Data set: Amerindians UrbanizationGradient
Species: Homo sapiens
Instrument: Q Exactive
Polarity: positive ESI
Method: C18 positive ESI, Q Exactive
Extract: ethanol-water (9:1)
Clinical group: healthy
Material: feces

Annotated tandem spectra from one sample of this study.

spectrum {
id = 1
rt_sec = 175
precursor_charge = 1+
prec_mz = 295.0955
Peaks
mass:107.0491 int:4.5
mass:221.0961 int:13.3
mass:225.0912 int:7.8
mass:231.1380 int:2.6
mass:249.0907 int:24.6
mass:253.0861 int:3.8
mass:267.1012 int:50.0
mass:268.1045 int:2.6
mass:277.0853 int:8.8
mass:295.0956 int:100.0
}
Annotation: The ion is C18H15O4+. Confidence 1.00.
Peaks: m/z 107.0491 C7H7O+ (C11H8O3 lost) | m/z 221.0961 C16H13O+ (C2H2O3 lost) | m/z 225.0912 C15H13O2+ (C3H2O2 lost) | m/z 249.0907 C17H13O2+ (CH2O2 lost) | m/z 253.0861 C16H13O3+ (C2H2O lost) | m/z 267.1012 C17H15O3+ (CO lost) | m/z 277.0853 C18H13O3+ (H2O lost) | m/z 295.0956 C18H15O4+ (precursor)

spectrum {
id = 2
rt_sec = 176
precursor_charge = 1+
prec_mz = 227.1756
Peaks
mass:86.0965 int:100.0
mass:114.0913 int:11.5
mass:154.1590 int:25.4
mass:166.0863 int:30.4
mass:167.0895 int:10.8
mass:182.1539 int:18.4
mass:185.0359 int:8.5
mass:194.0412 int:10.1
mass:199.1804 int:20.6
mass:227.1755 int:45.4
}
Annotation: The ion is C12H23N2O2+. Likely class: Carboxylic acids and derivatives. Confidence 0.99.
Peaks: m/z 86.0965 C5H12N+ (C7H11NO2 lost) | m/z 114.0913 C6H12NO+ (C6H11NO lost) | m/z 154.1590 C10H20N+ (C2H3NO2 lost) | m/z 182.1539 C11H20NO+ (CH3NO lost) | m/z 199.1804 C11H23N2O+ (CO lost) | m/z 227.1755 C12H23N2O2+ (precursor)
Possible structures (probability): 0.26 Leucylleucine, CC(C)CC(N)C(=O)NC(CC(C)C)C(=O)O as [M+H-H2O]+ | 0.08 Cyclo-(Leu-Ile), CCC(C)C1N=C(O)C(CC(C)C)N=C1O as [M+H]+ | 0.06 Cyclo(L-leucyl-leucyl), CC(C)CC1NC(=O)C(CC(C)C)NC1=O as [M+H]+ | 0.60 other

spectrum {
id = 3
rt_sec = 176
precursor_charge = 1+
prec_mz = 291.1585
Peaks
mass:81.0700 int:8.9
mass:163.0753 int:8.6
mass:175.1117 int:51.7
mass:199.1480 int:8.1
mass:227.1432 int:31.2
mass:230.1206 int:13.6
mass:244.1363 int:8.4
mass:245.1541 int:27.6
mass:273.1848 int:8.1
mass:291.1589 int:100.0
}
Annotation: Best ion formula, uncertain: C17H23O4+. Confidence 0.72.
Peaks: m/z 81.0700 C6H9+ | m/z 163.0753 C10H11O2+ (C7H12O2 lost) | m/z 175.1117 C12H15O+ (C5H8O3 lost) | m/z 199.1480 C15H19+ (C2H4O4 lost) | m/z 227.1432 C16H19O+ (CH2O2 + H2O lost) | m/z 245.1541 C16H21O2+ (CH2O2 lost) | m/z 291.1589 C17H23O4+ (precursor)

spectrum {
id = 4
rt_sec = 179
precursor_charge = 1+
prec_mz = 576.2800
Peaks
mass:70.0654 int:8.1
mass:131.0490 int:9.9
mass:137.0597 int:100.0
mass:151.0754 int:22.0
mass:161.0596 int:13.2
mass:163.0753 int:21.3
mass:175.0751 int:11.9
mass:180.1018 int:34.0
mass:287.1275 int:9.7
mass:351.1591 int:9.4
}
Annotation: The ion is C30H42NO10+. Likely class: Dibenzylbutane lignans. Confidence 0.99.
Peaks: m/z 131.0490 C9H7O+ | m/z 137.0597 C8H9O2+ | m/z 151.0754 C9H11O2+ | m/z 161.0596 C10H9O2+ | m/z 163.0753 C10H11O2+ | m/z 175.0751 C11H11O2+ | m/z 180.1018 C10H14NO2+ | m/z 287.1275 C17H19O4+ | m/z 351.1591 C22H23O4+

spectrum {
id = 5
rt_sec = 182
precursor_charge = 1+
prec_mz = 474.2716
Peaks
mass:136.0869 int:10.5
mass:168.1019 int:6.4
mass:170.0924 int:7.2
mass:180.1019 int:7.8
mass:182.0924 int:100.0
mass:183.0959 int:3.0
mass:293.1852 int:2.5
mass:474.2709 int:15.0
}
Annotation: No annotation.

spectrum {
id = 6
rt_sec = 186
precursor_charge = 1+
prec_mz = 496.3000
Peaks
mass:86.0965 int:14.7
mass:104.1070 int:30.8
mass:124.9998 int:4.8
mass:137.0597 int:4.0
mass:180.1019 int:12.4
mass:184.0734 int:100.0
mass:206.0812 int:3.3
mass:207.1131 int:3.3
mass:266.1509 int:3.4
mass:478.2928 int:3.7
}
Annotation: [M+H]+ of PC 15:0, C23H46NO8P. Confidence 0.91.
Peaks: m/z 86.0965 C5H12N+ | m/z 104.1070 C5H14NO+ | m/z 124.9998 C2H6O4P+ | m/z 137.0597 C8H9O2+ | m/z 180.1019 C10H14NO2+ | m/z 184.0734 C5H15NO4P+

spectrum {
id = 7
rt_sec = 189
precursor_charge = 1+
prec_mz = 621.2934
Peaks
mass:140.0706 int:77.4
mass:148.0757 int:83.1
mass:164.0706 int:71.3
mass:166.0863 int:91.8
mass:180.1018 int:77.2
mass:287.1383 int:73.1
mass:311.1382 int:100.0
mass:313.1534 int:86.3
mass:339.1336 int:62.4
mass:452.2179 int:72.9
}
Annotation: Ion C33H41N4O8+, likely [M+H]+ of C33H40N4O8; structure open. Likely class: Tetrapyrroles and derivatives. Confidence 0.97.
Peaks: m/z 140.0706 C7H10NO2+ | m/z 148.0757 C9H10NO+ | m/z 164.0706 C9H10NO2+ | m/z 166.0863 C9H12NO2+ | m/z 180.1018 C10H14NO2+ | m/z 287.1383 C16H19N2O3+ | m/z 311.1382 C18H19N2O3+ | m/z 313.1534 C18H21N2O3+ | m/z 339.1336 C19H19N2O4+ | m/z 452.2179 C25H30N3O5+ (C8H11NO3 lost)

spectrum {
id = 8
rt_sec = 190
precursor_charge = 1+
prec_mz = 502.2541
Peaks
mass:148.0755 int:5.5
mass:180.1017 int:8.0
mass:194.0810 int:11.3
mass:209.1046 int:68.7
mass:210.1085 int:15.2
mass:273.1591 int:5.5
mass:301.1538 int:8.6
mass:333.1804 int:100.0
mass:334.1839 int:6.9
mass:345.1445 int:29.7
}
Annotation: No confident match or formula.

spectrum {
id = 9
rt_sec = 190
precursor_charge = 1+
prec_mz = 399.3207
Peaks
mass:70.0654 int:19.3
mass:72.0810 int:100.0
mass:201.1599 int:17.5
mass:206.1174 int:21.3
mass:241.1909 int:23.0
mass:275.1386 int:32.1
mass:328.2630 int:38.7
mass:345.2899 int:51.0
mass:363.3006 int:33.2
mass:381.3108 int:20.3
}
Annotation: Ion C22H43N2O4+, likely [M+H]+ of C22H42N2O4; structure open. Confidence 0.94.
Peaks: m/z 70.0654 C4H8N+ | m/z 72.0810 C4H10N+ | m/z 201.1599 C10H21N2O2+ (C12H22O2 lost) | m/z 206.1174 C12H16NO2+ (C10H27NO2 lost) | m/z 241.1909 C13H25N2O2+ (C9H18O2 lost) | m/z 328.2630 C22H34NO+ (H9NO3 lost) | m/z 345.2899 C22H37N2O+ (3 H2O lost) | m/z 363.3006 C22H39N2O2+ (2 H2O lost) | m/z 381.3108 C22H41N2O3+ (H2O lost)

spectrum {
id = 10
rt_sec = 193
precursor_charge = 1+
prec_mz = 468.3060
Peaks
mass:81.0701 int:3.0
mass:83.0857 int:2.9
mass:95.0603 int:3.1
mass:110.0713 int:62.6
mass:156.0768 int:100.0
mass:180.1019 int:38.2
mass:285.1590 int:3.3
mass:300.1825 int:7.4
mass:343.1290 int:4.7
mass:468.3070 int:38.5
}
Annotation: Ion C24H42N3O6+, likely [M+H]+ of C24H41N3O6; structure open. Likely class: Carboxylic acids and derivatives. Confidence 0.92.
Peaks: m/z 110.0713 C5H8N3+ | m/z 156.0768 C6H10N3O2+ | m/z 180.1019 C10H14NO2+ | m/z 300.1825 C15H26NO5+ (C9H16N2O lost) | m/z 468.3070 C24H42N3O6+ (precursor)

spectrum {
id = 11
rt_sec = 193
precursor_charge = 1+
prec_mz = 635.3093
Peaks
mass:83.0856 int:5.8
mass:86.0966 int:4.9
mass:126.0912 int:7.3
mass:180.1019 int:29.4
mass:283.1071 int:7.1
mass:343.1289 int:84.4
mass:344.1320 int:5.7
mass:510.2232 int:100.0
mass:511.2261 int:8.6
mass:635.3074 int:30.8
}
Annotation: Ion C34H43N4O8+, likely [M+H]+ of C34H42N4O8; structure open. Likely class: Tetrapyrroles and derivatives. Confidence 0.96.
Peaks: m/z 83.0856 C6H11+ | m/z 86.0966 C5H12N+ | m/z 126.0912 C7H12NO+ | m/z 180.1019 C10H14NO2+ | m/z 283.1071 C16H15N2O3+ | m/z 343.1289 C18H19N2O5+ | m/z 510.2232 C27H32N3O7+ (C7H11NO lost) | m/z 635.3074 C34H43N4O8+ (precursor)

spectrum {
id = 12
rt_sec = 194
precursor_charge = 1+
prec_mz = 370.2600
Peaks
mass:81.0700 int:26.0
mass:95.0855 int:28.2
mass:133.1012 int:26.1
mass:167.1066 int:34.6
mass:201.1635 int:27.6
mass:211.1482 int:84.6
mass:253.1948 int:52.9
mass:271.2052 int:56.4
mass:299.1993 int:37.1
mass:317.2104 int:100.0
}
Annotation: Ion C20H36NO5+, likely [M+NH4]+ of C20H32O5; structure open. Likely class: Prenol lipids. Confidence 0.95.
Peaks: m/z 81.0700 C6H9+ | m/z 95.0855 C7H11+ | m/z 133.1012 C10H13+ | m/z 167.1066 C10H15O2+ | m/z 201.1635 C15H21+ (C5H15NO5 lost) | m/z 253.1948 C19H25+ (CH11NO5 lost) | m/z 271.2052 C19H27O+ (CH9NO4 lost) | m/z 299.1993 C20H27O2+ (H9NO3 lost) | m/z 317.2104 C20H29O3+ (2 H2O + NH3 lost)

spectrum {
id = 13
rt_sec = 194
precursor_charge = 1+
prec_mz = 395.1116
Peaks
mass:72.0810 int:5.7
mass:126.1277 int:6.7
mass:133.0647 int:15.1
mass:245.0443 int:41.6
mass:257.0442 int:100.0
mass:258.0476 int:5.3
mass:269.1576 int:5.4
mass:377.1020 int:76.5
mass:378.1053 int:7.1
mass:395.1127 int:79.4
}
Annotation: Ion C22H19O7+, likely [M+H]+ of C22H18O7; structure open. Confidence 0.95.
Peaks: m/z 133.0647 C9H9O+ | m/z 245.0443 C13H9O5+ (C9H10O2 lost) | m/z 257.0442 C14H9O5+ (C8H10O2 lost) | m/z 377.1020 C22H17O6+ (H2O lost) | m/z 395.1127 C22H19O7+ (precursor)

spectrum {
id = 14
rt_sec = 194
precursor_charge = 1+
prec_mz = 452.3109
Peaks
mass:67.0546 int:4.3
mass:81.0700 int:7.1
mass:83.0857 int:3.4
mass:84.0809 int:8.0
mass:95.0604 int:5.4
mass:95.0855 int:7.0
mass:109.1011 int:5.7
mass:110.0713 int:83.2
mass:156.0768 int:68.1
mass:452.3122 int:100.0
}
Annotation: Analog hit: His-CA | CC(CCC(=O)NC(Cc1c[nH]cn1)C(=O)O)C1CCC2C3C(O)CC4CC(O)CCC4(C)C3CC(O)C12C | [M+H-H2O]+ | delta -76.0313 | -C6H4. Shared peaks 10, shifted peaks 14. Ion formula C24H42N3O5+. The scaffold is a hypothesis.
Peaks: m/z 67.0546 C5H7+ | m/z 81.0700 C6H9+ | m/z 83.0857 C6H11+ | m/z 95.0604 C5H7N2+ | m/z 95.0855 C7H11+ | m/z 109.1011 C8H13+ | m/z 110.0713 C5H8N3+ | m/z 156.0768 C6H10N3O2+ | m/z 452.3122 C24H42N3O5+ (precursor)

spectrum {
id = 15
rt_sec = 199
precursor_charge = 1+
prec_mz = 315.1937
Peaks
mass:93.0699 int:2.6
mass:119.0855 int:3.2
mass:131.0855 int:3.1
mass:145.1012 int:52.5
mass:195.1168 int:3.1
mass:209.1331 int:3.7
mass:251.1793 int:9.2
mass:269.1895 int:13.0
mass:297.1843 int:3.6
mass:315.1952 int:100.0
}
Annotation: The ion is C20H27O3+. Confidence 1.00.
Peaks: m/z 93.0699 C7H9+ | m/z 119.0855 C9H11+ (C11H16O3 lost) | m/z 131.0855 C10H11+ (C10H16O3 lost) | m/z 145.1012 C11H13+ (C9H14O3 lost) | m/z 195.1168 C15H15+ (C5H12O3 lost) | m/z 209.1331 C16H17+ (C4H10O3 lost) | m/z 251.1793 C19H23+ (CH2O2 + H2O lost) | m/z 269.1895 C19H25O+ (CH2O2 lost) | m/z 297.1843 C20H25O2+ (H2O lost) | m/z 315.1952 C20H27O3+ (precursor)

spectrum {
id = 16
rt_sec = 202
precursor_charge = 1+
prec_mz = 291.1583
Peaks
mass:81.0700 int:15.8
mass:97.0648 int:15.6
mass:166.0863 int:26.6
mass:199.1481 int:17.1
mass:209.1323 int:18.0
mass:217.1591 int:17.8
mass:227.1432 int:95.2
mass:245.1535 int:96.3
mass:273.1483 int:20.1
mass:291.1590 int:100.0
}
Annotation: Ion C17H23O4+, likely [M+H]+ of C17H22O4; structure open. Confidence 0.94.
Peaks: m/z 81.0700 C6H9+ | m/z 97.0648 C6H9O+ (C11H14O3 lost) | m/z 199.1481 C15H19+ (C2H4O4 lost) | m/z 209.1323 C16H17+ (CH6O4 lost) | m/z 217.1591 C15H21O+ (C2H2O3 lost) | m/z 227.1432 C16H19O+ (CH2O2 + H2O lost) | m/z 245.1535 C16H21O2+ (CH2O2 lost) | m/z 273.1483 C17H21O3+ (H2O lost) | m/z 291.1590 C17H23O4+ (precursor)

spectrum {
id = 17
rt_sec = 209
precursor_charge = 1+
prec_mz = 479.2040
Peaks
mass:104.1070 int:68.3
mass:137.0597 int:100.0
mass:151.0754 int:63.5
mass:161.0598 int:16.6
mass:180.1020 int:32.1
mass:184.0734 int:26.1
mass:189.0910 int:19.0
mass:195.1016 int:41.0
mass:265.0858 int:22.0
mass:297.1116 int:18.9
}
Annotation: The ion is C28H31O7+. Confidence 0.93.
Peaks: m/z 137.0597 C8H9O2+ | m/z 151.0754 C9H11O2+ | m/z 161.0598 C10H9O2+ | m/z 184.0734 C9H12O4+• | m/z 189.0910 C12H13O2+ | m/z 195.1016 C11H15O3+ | m/z 265.0858 C17H13O3+ | m/z 297.1116 C18H17O4+ (C10H14O3 lost)

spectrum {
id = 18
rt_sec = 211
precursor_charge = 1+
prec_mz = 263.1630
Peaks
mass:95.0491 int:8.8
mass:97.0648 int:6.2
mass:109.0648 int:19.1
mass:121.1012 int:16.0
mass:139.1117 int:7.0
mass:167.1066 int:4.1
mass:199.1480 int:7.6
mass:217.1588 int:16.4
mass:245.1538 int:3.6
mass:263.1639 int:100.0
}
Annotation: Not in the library, but it fragments like 1-Naphthalenecarboxylic acid, 5-[2-(3-furanyl)ethyl]decahydro-1,4a-dimethyl-6-methylene-, (1S,4aS,5R)- (C=C1CCC2C(C)(C(=O)O)CCCC2(C)C1CCc1ccoc1) offset by -54.0470 = -C4H6. (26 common, 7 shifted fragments) Formula C16H22O3, [M+H]+. The scaffold is a hypothesis.
Peaks: m/z 95.0491 C6H7O+ (C10H16O2 lost) | m/z 109.0648 C7H9O+ (C9H14O2 lost) | m/z 139.1117 C9H15O+ (C7H8O2 lost) | m/z 167.1066 C10H15O2+ (C6H8O lost) | m/z 199.1480 C15H19+ (CH2O2 + H2O lost) | m/z 217.1588 C15H21O+ (CH2O2 lost) | m/z 245.1538 C16H21O2+ (H2O lost) | m/z 263.1639 C16H23O3+ (precursor)

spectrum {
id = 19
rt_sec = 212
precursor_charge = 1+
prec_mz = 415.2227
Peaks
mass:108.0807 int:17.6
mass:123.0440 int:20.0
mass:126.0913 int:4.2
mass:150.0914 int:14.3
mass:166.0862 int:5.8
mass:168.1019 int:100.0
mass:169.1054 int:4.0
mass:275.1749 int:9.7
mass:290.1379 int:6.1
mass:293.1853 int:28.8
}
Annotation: The ion is C23H31N2O5+. Confidence 0.93.
Peaks: m/z 108.0807 C7H10N+ | m/z 123.0440 C7H7O2+ | m/z 126.0913 C7H12NO+ | m/z 150.0914 C9H12NO+ | m/z 166.0862 C9H12NO2+ | m/z 168.1019 C9H14NO2+ | m/z 275.1749 C16H23N2O2+ (C7H8O3 lost) | m/z 290.1379 C16H20NO4+ (C7H11NO lost) | m/z 293.1853 C16H25N2O3+ (C7H6O2 lost)

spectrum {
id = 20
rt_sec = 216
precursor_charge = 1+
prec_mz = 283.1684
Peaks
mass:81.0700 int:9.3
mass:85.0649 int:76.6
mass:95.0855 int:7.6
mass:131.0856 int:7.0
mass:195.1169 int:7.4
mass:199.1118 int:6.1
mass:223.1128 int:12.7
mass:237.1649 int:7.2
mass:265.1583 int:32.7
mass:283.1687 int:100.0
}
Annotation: The ion is C19H23O2+. Confidence 0.99.
Peaks: m/z 81.0700 C6H9+ | m/z 85.0649 C5H9O+ (C14H14O lost) | m/z 95.0855 C7H11+ (C12H12O2 lost) | m/z 131.0856 C10H11+ (C9H12O2 lost) | m/z 195.1169 C15H15+ (C4H8O2 lost) | m/z 199.1118 C14H15O+ (C5H8O lost) | m/z 223.1128 C16H15O+ (C3H8O lost) | m/z 237.1649 C18H21+ (CH2O2 lost) | m/z 265.1583 C19H21O+ (H2O lost) | m/z 283.1687 C19H23O2+ (precursor)

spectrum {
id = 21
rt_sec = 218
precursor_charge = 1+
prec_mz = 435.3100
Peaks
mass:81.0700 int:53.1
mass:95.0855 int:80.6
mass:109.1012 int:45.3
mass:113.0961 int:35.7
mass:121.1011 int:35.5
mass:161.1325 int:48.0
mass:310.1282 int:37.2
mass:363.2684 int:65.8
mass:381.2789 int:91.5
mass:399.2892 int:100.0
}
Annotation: The ion is C26H43O5+. Likely class: Steroids and steroid derivatives. Confidence 0.95.
Peaks: m/z 81.0700 C6H9+ | m/z 95.0855 C7H11+ | m/z 109.1012 C8H13+ | m/z 113.0961 C7H13O+ | m/z 161.1325 C12H17+ | m/z 363.2684 C26H35O+ (H8O4 lost) | m/z 381.2789 C26H37O2+ (3 H2O lost) | m/z 399.2892 C26H39O3+ (2 H2O lost)

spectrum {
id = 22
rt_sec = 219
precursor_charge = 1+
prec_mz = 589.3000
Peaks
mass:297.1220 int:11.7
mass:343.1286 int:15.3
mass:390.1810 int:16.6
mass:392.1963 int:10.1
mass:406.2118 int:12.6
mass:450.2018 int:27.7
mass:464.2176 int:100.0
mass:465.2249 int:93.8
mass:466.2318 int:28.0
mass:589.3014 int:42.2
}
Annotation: Ion C33H41N4O6+, likely [M+H]+ of C33H40N4O6; structure open. Confidence 0.95.
Peaks: m/z 297.1220 C17H17N2O3+ | m/z 343.1286 C18H19N2O5+ | m/z 390.1810 C23H24N3O3+ (C10H17NO3 lost) | m/z 392.1963 C23H26N3O3+ (C10H15NO3 lost) | m/z 406.2118 C24H28N3O3+ (C9H13NO3 lost) | m/z 450.2018 C25H28N3O5+ (C8H13NO lost) | m/z 464.2176 C26H30N3O5+ (C7H11NO lost) | m/z 465.2249 C28H33O6+ (C5H8N4 lost) | m/z 466.2318 C26H32N3O5+ (C7H9NO lost) | m/z 589.3014 C33H41N4O6+ (precursor)
Possible structures for C33H40N4O6 [M+H]+ (probability): 0.14 CCC1=C(C)C(=CC2=NC(=Cc3[nH]c(CC4NC(=O)C(C)=C4CC)c(C)c3CCC(=O)O)C(CCC(=O)O)=C2C)NC1=O (in silico) | 0.86 other

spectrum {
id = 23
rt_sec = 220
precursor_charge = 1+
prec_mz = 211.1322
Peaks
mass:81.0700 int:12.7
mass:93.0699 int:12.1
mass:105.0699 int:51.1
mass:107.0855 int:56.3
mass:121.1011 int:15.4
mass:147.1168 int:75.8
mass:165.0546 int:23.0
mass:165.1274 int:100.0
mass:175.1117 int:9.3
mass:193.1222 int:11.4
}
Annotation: Level 3: related to the [M+H-H2O]+ ion of Sebacic acid, O=C(O)CCCCCCCCC(=O)O, with +C2H2 (+26.0157 Da). 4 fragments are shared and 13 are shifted. That gives C12H19O3+. Treat the relationship as a lead only.
Peaks: m/z 81.0700 C6H9+ (C6H10O3 lost) | m/z 93.0699 C7H9+ (C5H10O3 lost) | m/z 105.0699 C8H9+ (C4H10O3 lost) | m/z 107.0855 C8H11+ (C4H8O3 lost) | m/z 147.1168 C11H15+ (CH2O2 + H2O lost) | m/z 165.1274 C11H17O+ (CH2O2 lost) | m/z 175.1117 C12H15O+ (2 H2O lost) | m/z 193.1222 C12H17O2+ (H2O lost)

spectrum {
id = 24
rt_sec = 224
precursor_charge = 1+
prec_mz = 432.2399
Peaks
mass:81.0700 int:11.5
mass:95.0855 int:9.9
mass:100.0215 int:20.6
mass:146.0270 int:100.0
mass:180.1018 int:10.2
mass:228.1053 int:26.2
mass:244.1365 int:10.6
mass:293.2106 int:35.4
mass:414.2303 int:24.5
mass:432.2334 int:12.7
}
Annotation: Ion C21H38NO6S+, likely [M+H]+ of C21H37NO6S; structure open. Confidence 0.90.
Peaks: m/z 81.0700 C6H9+ | m/z 95.0855 C7H11+ | m/z 100.0215 C4H6NS+ | m/z 146.0270 C5H8NO2S+ | m/z 180.1018 C10H14NO2+ | m/z 228.1053 C11H18NO2S+ | m/z 244.1365 C12H22NO2S+ (C9H16O4 lost) | m/z 293.2106 C18H29O3+ (C3H9NO3S lost) | m/z 414.2303 C21H36NO5S+ (H2O lost)

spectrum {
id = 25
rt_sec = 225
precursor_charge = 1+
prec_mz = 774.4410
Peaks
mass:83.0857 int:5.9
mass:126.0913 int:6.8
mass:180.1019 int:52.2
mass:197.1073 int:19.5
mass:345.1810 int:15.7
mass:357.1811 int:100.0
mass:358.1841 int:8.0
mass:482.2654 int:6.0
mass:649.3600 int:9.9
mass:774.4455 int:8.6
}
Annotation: Not annotated.

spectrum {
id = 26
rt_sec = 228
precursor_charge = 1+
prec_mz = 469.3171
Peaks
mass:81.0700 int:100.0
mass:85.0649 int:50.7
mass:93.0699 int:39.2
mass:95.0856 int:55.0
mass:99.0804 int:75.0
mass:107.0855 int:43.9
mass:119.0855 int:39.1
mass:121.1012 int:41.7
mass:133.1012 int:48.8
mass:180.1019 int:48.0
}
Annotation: Ion C26H45O7+; neutral C26H44O7, RDBE 5; structure open.
Peaks: m/z 81.0700 C6H9+ | m/z 85.0649 C5H9O+ | m/z 93.0699 C7H9+ | m/z 95.0856 C7H11+ | m/z 99.0804 C6H11O+ | m/z 107.0855 C8H11+ | m/z 119.0855 C9H11+ | m/z 133.1012 C10H13+

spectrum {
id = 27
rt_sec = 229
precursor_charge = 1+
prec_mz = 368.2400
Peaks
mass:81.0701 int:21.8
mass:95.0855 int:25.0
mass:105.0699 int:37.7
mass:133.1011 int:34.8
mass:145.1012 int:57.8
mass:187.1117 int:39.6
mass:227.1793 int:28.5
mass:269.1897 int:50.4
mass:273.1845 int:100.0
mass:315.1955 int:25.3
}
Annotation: Ion C20H34NO5+, likely [M+NH4]+ of C20H30O5; structure open. Confidence 0.96.
Peaks: m/z 81.0701 C6H9+ | m/z 95.0855 C7H11+ | m/z 105.0699 C8H9+ | m/z 133.1011 C10H13+ | m/z 145.1012 C11H13+ | m/z 187.1117 C13H15O+ (C7H19NO4 lost) | m/z 227.1793 C17H23+ (C3H11NO5 lost) | m/z 269.1897 C19H25O+ (CH9NO4 lost) | m/z 273.1845 C18H25O2+ (C2H9NO3 lost) | m/z 315.1955 C20H27O3+ (2 H2O + NH3 lost)

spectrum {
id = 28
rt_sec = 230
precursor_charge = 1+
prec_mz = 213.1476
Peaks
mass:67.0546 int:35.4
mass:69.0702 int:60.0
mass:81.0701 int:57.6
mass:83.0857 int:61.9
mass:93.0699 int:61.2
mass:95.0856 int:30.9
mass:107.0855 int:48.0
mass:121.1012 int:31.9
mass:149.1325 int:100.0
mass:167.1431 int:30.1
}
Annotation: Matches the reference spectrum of Dodecanedioic acid. Formula C12H22O4, ion [M+H-H2O]+, structure O=C(O)CCCCCCCCCCC(=O)O. Shorthand FA 12:1;O2. The spectrum does not place double bonds or branches.
Peaks: m/z 67.0546 C5H7+ (C7H14O3 lost) | m/z 69.0702 C5H9+ (C7H12O3 lost) | m/z 81.0701 C6H9+ (C6H12O3 lost) | m/z 83.0857 C6H11+ (C6H10O3 lost) | m/z 93.0699 C7H9+ (C5H12O3 lost) | m/z 95.0856 C7H11+ (C5H10O3 lost) | m/z 107.0855 C8H11+ (C4H10O3 lost) | m/z 149.1325 C11H17+ (CH2O2 + H2O lost) | m/z 167.1431 C11H19O+ (CH2O2 lost)

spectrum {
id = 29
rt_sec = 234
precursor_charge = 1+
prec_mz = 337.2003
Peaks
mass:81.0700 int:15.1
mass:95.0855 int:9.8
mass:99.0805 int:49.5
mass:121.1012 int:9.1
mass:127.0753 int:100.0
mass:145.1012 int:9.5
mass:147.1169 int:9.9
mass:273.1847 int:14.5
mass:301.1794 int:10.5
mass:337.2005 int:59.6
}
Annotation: Best ion formula, uncertain: C19H29O5+. Confidence 0.81.
Peaks: m/z 81.0700 C6H9+ | m/z 95.0855 C7H11+ | m/z 99.0805 C6H11O+ | m/z 127.0753 C7H11O2+ | m/z 145.1012 C11H13+ (C8H16O5 lost) | m/z 147.1169 C11H15+ (C8H14O5 lost) | m/z 273.1847 C18H25O2+ (CH2O2 + H2O lost) | m/z 301.1794 C19H25O3+ (2 H2O lost) | m/z 337.2005 C19H29O5+ (precursor)

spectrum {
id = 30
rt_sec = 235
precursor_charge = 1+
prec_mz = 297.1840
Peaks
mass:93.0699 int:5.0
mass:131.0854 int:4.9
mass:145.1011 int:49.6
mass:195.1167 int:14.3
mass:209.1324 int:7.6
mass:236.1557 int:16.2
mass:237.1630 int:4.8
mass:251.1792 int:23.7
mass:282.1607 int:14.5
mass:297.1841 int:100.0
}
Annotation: The ion is C20H25O2+. Likely class: Prenol lipids. Confidence 1.00.
Peaks: m/z 93.0699 C7H9+ | m/z 131.0854 C10H11+ (C10H14O2 lost) | m/z 145.1011 C11H13+ (C9H12O2 lost) | m/z 195.1167 C15H15+ (C5H10O2 lost) | m/z 209.1324 C16H17+ (C4H8O2 lost) | m/z 236.1557 C18H20+• | m/z 237.1630 C18H21+ (C2H4O2 lost) | m/z 251.1792 C19H23+ (CH2O2 lost) | m/z 282.1607 C19H22O2+• | m/z 297.1841 C20H25O2+ (precursor)
